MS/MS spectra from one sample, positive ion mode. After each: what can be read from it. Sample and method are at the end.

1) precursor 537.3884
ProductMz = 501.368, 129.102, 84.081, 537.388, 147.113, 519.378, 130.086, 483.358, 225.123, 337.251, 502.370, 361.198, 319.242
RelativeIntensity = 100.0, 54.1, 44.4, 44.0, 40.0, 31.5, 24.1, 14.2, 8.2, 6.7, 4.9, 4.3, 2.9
Ion C30H53N2O6+, likely [M+H]+ of C30H52N2O6; structure open. RT = 569 s.
Peaks:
84.081 = C5H10N+
129.102 = C6H13N2O+
130.086 = C6H12NO2+
147.113 = C6H15N2O2+
225.123 = C11H17N2O3+
483.358 = C30H47N2O3+ (3 H2O lost)
501.368 = C30H49N2O4+ (2 H2O lost)
519.378 = C30H51N2O5+ (H2O lost)
537.388 = precursor

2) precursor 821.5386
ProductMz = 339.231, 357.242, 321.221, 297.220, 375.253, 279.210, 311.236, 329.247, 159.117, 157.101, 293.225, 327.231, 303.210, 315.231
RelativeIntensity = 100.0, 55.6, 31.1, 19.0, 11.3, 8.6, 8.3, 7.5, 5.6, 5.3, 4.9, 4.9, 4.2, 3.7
Ion formula C46H77O12+; adduct and structure open. RT = 569 s.
Peaks:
157.101 = C12H13+
159.117 = C12H15+
279.210 = C21H27+
293.225 = C22H29+
297.220 = C21H29O+
303.210 = C23H27+
321.221 = C23H29O+
327.231 = C22H31O2+
329.247 = C22H33O2+
339.231 = C23H31O2+
357.242 = C23H33O3+
375.253 = C23H35O4+

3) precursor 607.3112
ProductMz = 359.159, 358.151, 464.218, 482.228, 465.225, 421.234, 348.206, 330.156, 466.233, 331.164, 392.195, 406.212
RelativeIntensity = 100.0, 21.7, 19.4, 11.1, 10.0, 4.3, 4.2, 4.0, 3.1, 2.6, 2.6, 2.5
Ion C33H43N4O7+, likely [M+H]+ of C33H42N4O7; structure open. Likely class: Tetrapyrroles and derivatives. RT = 571 s.
Peaks:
348.206 = C22H26N3O+
358.151 = C19H22N2O5+•
359.159 = C19H23N2O5+
464.218 = C26H30N3O5+ (C7H13NO2 lost)
465.225 = C26H31N3O5+•
482.228 = C26H32N3O6+ (C7H11NO lost)

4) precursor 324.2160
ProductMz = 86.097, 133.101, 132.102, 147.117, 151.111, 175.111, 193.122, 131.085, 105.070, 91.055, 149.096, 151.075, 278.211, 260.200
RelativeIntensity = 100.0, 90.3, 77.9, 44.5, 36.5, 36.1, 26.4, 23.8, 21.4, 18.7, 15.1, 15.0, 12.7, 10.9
JA-L-Ile, CCC=CCC1C(=O)CCC1CC(=O)NC(C(=O)O)C(C)CC or a close isomer (C18H29NO4, [M+H]+). Likely class: Carboxylic acids and derivatives. RT = 571 s.
Peaks:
86.097 = C5H12N+
91.055 = C7H7+
105.070 = C8H9+
131.085 = C10H11+ (C8H19NO4 lost)
132.102 = C6H14NO2+ (C12H16O2 lost)
133.101 = C10H13+ (C8H17NO4 lost)
147.117 = C11H15+ (C7H15NO4 lost)
149.096 = C10H13O+ (C8H17NO3 lost)
151.075 = C9H11O2+ (C9H19NO2 lost)
151.111 = C10H15O+ (C8H15NO3 lost)
175.111 = C12H15O+ (C6H15NO3 lost)
193.122 = C12H17O2+ (C6H13NO2 lost)
260.200 = C17H26NO+ (CH2O2 + H2O lost)
278.211 = C17H28NO2+ (CH2O2 lost)
Chance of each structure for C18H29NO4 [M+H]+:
0.46 JA-L-Ile, CCC=CCC1C(=O)CCC1CC(=O)NC(C(=O)O)C(C)CC
0.03 CCC=CCC1C(=O)CCC1CC(=O)NC(CC(C)C)C(=O)O
0.51 other

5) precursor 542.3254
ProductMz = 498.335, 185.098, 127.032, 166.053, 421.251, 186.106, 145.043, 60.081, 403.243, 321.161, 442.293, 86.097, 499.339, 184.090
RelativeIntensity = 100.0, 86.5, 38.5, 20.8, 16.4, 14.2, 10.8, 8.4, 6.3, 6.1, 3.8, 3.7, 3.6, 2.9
No annotation. RT = 571 s

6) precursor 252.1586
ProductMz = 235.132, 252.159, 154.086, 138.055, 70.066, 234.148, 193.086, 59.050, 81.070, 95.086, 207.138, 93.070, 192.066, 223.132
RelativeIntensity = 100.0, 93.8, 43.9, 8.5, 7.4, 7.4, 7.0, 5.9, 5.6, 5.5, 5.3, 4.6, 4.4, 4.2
Ion formula C14H22NO3+; adduct and structure open. RT = 571 s.
Peaks:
59.050 = C3H7O+ (C11H15NO2 lost)
70.066 = C4H8N+ (C10H14O3 lost)
81.070 = C6H9+ (C8H13NO3 lost)
93.070 = C7H9+ (C7H13NO3 lost)
95.086 = C7H11+ (C7H11NO3 lost)
138.055 = C7H8NO2+ (C7H14O lost)
154.086 = C8H12NO2+ (C6H10O lost)
193.086 = C11H13O3+ (C3H9N lost)
207.138 = C13H19O2+ (CH3NO lost)
223.132 = C13H19O3+ (CH3N lost)
234.148 = C14H20NO2+ (H2O lost)
235.132 = C14H19O3+ (NH3 lost)
252.159 = precursor

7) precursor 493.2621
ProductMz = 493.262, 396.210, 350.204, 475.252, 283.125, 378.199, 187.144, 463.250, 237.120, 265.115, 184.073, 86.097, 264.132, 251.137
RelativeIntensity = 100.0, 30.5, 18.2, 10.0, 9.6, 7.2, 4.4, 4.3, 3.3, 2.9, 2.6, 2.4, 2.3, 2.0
Ion C22H38N4NaO7+, likely [M+Na]+ of C22H38N4O7; structure open. RT = 572 s.
Peaks:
86.097 = C5H12N+
184.073 = C10H11NNaO+
187.144 = C9H19N2O2+
251.137 = C11H20N2NaO3+
264.132 = C11H19N3NaO3+
350.204 = C16H29N3NaO4+ (C6H9NO3 lost)
378.199 = C17H29N3NaO5+ (C5H9NO2 lost)
396.210 = C17H31N3NaO6+ (C5H7NO lost)
475.252 = C22H36N4NaO6+ (H2O lost)
493.262 = precursor

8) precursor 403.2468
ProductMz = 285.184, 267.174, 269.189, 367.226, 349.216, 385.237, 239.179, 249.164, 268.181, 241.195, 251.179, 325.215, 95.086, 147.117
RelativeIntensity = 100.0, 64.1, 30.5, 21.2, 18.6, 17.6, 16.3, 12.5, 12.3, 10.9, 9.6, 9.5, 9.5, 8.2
Ion formula C24H35O5+; adduct and structure open. RT = 572 s.
Peaks:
95.086 = C7H11+
147.117 = C11H15+
239.179 = C18H23+ (C6H12O5 lost)
241.195 = C18H25+ (C6H10O5 lost)
251.179 = C19H23+ (C5H12O5 lost)
267.174 = C19H23O+ (C5H12O4 lost)
268.181 = C19H24O+•
269.189 = C19H25O+ (C5H10O4 lost)
285.184 = C19H25O2+ (C5H10O3 lost)
325.215 = C22H29O2+ (C2H6O3 lost)
349.216 = C24H29O2+ (3 H2O lost)
367.226 = C24H31O3+ (2 H2O lost)
385.237 = C24H33O4+ (H2O lost)

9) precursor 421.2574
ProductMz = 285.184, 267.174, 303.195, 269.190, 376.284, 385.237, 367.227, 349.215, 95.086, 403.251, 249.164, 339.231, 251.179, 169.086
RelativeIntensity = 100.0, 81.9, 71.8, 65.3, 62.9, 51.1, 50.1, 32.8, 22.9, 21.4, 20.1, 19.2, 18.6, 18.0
Ion formula C24H37O6+; adduct and structure open. RT = 572 s.
Peaks:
95.086 = C7H11+
169.086 = C9H13O3+
269.190 = C19H25O+ (C5H12O5 lost)
285.184 = C19H25O2+ (C5H12O4 lost)
303.195 = C19H27O3+ (C5H10O3 lost)
339.231 = C23H31O2+ (CH6O4 lost)
349.215 = C24H29O2+ (H8O4 lost)
367.227 = C24H31O3+ (3 H2O lost)
385.237 = C24H33O4+ (2 H2O lost)

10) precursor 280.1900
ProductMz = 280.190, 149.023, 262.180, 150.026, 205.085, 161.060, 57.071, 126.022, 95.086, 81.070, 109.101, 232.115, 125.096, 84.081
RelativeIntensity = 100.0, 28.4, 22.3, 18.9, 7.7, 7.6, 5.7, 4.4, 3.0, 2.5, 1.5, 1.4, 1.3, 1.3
Ion formula C16H26NO3+; adduct and structure open. Possibly formed in the source. RT = 573 s.
Peaks:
57.071 = C4H9+
81.070 = C6H9+ (C10H17NO3 lost)
84.081 = C5H10N+ (C11H16O3 lost)
95.086 = C7H11+ (C9H15NO3 lost)
109.101 = C8H13+ (C8H13NO3 lost)
125.096 = C8H13O+ (C8H13NO2 lost)
149.023 = C8H5O3+ (C8H21N lost)
262.180 = C16H24NO2+ (H2O lost)
280.190 = precursor

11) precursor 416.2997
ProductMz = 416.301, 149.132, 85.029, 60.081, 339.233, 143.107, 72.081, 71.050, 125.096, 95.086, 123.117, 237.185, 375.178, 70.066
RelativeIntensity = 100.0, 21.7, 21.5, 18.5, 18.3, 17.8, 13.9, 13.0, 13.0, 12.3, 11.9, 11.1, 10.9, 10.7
Lipid: CAR 15:1;O2 (C22H41NO6, [M+H]+). RT = 573 s.
Peaks:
60.081 = C3H10N+
70.066 = C4H8N+
71.050 = C4H7O+
72.081 = C4H10N+
85.029 = C4H5O2+
95.086 = C7H11+
123.117 = C9H15+
125.096 = C8H13O+
143.107 = C8H15O2+
149.132 = C11H17+
237.185 = C15H25O2+ (C7H17NO4 lost)
416.301 = precursor

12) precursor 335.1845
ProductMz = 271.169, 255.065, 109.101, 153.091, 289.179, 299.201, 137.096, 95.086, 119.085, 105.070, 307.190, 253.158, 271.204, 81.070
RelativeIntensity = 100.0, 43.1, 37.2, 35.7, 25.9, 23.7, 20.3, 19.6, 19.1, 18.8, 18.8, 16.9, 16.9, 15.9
Ion formula C19H27O5+; adduct and structure open. RT = 573 s.
Peaks:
81.070 = C6H9+
95.086 = C7H11+
105.070 = C8H9+
109.101 = C8H13+
119.085 = C9H11+
137.096 = C9H13O+ (C10H14O4 lost)
153.091 = C9H13O2+ (C10H14O3 lost)
253.158 = C18H21O+ (CH6O4 lost)
271.169 = C18H23O2+ (CH2O2 + H2O lost)
289.179 = C18H25O3+ (CH2O2 lost)
307.190 = C18H27O4+ (CO lost)

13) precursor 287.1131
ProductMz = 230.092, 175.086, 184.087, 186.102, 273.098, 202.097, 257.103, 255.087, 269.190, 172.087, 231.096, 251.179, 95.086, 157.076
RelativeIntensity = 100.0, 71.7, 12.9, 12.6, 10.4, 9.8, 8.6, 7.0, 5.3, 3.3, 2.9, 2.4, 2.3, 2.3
Ion C14H15N4O3+, likely [M+H]+ of C14H14N4O3; structure open. Likely class: Pteridines and derivatives. RT = 574 s.
Peaks:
175.086 = C10H11N2O+ (C4H4N2O2 lost)
184.087 = C11H10N3+ (C3H5NO3 lost)
186.102 = C11H12N3+ (C3H3NO3 lost)
202.097 = C11H12N3O+ (C3H3NO2 lost)
230.092 = C12H12N3O2+ (C2H3NO lost)
255.087 = C13H11N4O2+ (CH4O lost)
257.103 = C13H13N4O2+ (CH2O lost)
273.098 = C13H13N4O3+ (CH2 lost)
Chance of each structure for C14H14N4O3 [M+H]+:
0.32 10-(methoxymethyl)-7,8-dimethylbenzo[g]pteridine-2,4-dione, COCn1c2nc(=O)[nH]c(=O)c-2nc2cc(C)c(C)cc21
0.08 10-(2-hydroxyethyl)-7,8-dimethylbenzo[g]pteridine-2,4-dione, Cc1cc2nc3c(=O)[nH]c(=O)nc-3n(CCO)c2cc1C
0.04 COCn1c(=O)nc(O)c2nc3cc(C)c(C)cc3nc21 (in silico)
0.03 Cc1cc2c(cc1C)[n+]([O-])c1c(=O)n(C)c(=O)nc-1n2C
0.53 other

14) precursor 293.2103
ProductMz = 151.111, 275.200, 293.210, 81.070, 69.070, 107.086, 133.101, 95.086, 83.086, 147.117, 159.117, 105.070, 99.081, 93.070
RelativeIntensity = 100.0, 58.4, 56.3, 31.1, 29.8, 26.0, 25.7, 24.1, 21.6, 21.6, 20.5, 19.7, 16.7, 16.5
Ion formula C18H29O3+; adduct and structure open. RT = 574 s.
Peaks:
69.070 = C5H9+
81.070 = C6H9+
83.086 = C6H11+
93.070 = C7H9+
95.086 = C7H11+ (C11H18O3 lost)
99.081 = C6H11O+ (C12H18O2 lost)
105.070 = C8H9+ (C10H20O3 lost)
107.086 = C8H11+ (C10H18O3 lost)
133.101 = C10H13+ (C8H16O3 lost)
147.117 = C11H15+ (C7H14O3 lost)
151.111 = C10H15O+ (C8H14O2 lost)
159.117 = C12H15+ (C6H14O3 lost)
275.200 = C18H27O2+ (H2O lost)
293.210 = precursor

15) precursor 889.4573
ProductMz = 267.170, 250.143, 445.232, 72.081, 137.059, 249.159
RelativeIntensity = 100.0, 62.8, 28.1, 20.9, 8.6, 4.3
Ion formula C48H65N4O12+; adduct and structure open. RT = 575 s.
Peaks:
72.081 = C4H10N+
137.059 = C8H9O2+
249.159 = C14H21N2O2+
250.143 = C14H20NO3+
267.170 = C14H23N2O3+
445.232 = C24H33N2O6+
Chance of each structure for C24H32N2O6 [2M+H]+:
0.30 JBIR-94, COc1cc(CCC(=O)NCCCCNC(=O)CCc2ccc(O)c(OC)c2)ccc1O
0.70 other

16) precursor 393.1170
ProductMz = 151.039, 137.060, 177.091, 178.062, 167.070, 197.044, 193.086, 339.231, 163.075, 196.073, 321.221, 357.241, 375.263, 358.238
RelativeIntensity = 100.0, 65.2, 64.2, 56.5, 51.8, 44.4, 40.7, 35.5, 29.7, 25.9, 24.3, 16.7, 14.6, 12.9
Level 4: C19H20O9 | [M+H]+. RT = 575 s.
Peaks:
137.060 = C8H9O2+
151.039 = C8H7O3+
163.075 = C10H11O2+
167.070 = C9H11O3+
177.091 = C11H13O2+
178.062 = C10H10O3+•
193.086 = C11H13O3+
196.073 = C10H12O4+•
197.044 = C9H9O5+ (C10H12O4 lost)

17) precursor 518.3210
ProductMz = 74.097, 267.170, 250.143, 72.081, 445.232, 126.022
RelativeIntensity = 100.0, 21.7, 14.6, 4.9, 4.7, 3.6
No annotation. RT = 575 s

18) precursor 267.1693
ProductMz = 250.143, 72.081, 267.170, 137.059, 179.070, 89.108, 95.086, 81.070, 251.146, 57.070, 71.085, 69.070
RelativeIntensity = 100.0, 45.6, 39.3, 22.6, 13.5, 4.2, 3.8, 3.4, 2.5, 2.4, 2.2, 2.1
Ion formula C14H23N2O3+; adduct and structure open. Co-elutes with scan 15, which gives this ion as a fragment: possibly formed in the source. RT = 575 s.
Peaks:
72.081 = C4H10N+ (C10H13NO3 lost)
89.108 = C4H13N2+ (C10H10O3 lost)
137.059 = C8H9O2+ (C6H14N2O lost)
179.070 = C10H11O3+ (C4H12N2 lost)
250.143 = C14H20NO3+ (NH3 lost)
267.170 = precursor

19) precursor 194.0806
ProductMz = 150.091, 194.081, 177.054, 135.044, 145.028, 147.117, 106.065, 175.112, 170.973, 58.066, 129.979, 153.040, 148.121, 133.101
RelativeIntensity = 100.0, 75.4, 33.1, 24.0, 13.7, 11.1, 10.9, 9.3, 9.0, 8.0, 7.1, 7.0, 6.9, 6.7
Ion formula C10H12NO3+; adduct and structure open. RT = 575 s.
Peaks:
58.066 = C3H8N+ (C7H4O3 lost)
106.065 = C7H8N+ (C3H4O3 lost)
135.044 = C8H7O2+ (C2H5NO lost)
145.028 = C9H5O2+ (CH7NO lost)
150.091 = C9H12NO+ (CO2 lost)
177.054 = C10H9O3+ (NH3 lost)
194.081 = precursor

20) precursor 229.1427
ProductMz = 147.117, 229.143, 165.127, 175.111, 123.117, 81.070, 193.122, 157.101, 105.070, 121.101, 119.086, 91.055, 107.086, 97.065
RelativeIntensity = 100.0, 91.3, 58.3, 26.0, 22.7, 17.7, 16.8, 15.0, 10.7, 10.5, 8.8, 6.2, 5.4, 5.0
Ion formula C12H21O4+; adduct and structure open. RT = 576 s.
Peaks:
81.070 = C6H9+ (C6H12O4 lost)
91.055 = C7H7+ (C5H14O4 lost)
97.065 = C6H9O+ (C6H12O3 lost)
105.070 = C8H9+ (C4H12O4 lost)
107.086 = C8H11+ (C4H10O4 lost)
119.086 = C9H11+ (C3H10O4 lost)
121.101 = C9H13+ (C3H8O4 lost)
123.117 = C9H15+ (C3H6O4 lost)
147.117 = C11H15+ (CH6O4 lost)
157.101 = C12H13+ (H8O4 lost)
165.127 = C11H17O+ (CH2O2 + H2O lost)
175.111 = C12H15O+ (3 H2O lost)
193.122 = C12H17O2+ (2 H2O lost)
229.143 = precursor

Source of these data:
Organism: Mus musculus
Treatment: high-fat diet
Data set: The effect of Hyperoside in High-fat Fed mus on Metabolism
Keywords: hyperin, intestinal flora, transcriptomics, metabolomics
